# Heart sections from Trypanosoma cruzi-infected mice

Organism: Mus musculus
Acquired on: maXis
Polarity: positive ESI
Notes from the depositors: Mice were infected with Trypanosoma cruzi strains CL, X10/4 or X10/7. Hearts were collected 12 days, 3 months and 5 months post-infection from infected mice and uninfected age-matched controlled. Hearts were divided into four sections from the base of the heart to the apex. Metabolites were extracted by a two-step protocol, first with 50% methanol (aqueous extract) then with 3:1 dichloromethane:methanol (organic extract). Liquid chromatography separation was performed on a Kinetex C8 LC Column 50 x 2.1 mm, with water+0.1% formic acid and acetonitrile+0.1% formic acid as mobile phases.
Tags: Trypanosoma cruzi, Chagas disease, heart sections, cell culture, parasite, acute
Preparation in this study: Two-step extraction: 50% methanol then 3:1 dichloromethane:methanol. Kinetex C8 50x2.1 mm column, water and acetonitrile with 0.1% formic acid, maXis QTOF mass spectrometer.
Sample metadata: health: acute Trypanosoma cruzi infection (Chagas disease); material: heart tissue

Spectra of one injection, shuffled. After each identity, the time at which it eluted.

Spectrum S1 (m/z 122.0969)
- medium: 79.053 [C6H7+ loss of C2H5N],90.954,96.044,78.033 [C5H4N+ loss of C3H8],95.049,105.071 [C8H9+ loss of NH3],105.051,99.947,79.035
- large: 80.049 [C5H6N+ loss of C3H6],122.097 [C8H12N+ (precursor)]
-> Composition C8H12N+; not identified further. Estimated probability 0.99. tR 2.3 min.

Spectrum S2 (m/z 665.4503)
- small: 185.077
- large: 184.074,86.096 [C5H12N+],125.000
-> Composition C33H66N2O9P+; not identified further. Class: Glycerophospholipids. Estimated probability 0.97. tR 3.3 min.

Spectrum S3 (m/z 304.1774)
- medium: 93.072,84.078,109.068,135.080 [C9H11O+],117.074,119.090,214.100,144.104 [C7H14NO2+],133.100 [C10H13+]
- large: 85.029 [C4H5O2+],121.101 [C9H13+],91.055 [C7H7+],81.069 [C6H9+],139.112 [C9H15O+]
-> CAR 7:1;O2, C14H25NO6, [M+H]+; acylcarnitine by its class-specific fragments. tR 2.3 min.

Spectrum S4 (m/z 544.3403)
- small: 98.983,485.263 [C23H43NaO7P+ loss of C3H9N],123.081 [C8H11O+]
- medium: 544.338 [C26H52NNaO7P+ (precursor)],185.078,81.071 [C6H9+]
- large: 184.074,86.097 [C5H12N+],125.000,104.107 [C5H14NO+]
-> Composition C26H52NNaO7P+; not identified further. Class: Glycerophospholipids. This ion alone may not settle the call. Estimated probability 0.98. tR 3.0 min.

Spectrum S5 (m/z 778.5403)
- medium: 125.000,185.078
- large: 184.075,86.097 [C5H12N+]
-> Fragments are those of a phosphatidylcholine. Mass fits PC 36:6, C44H76NO8P, as [M+H]+. tR 5.1 min.
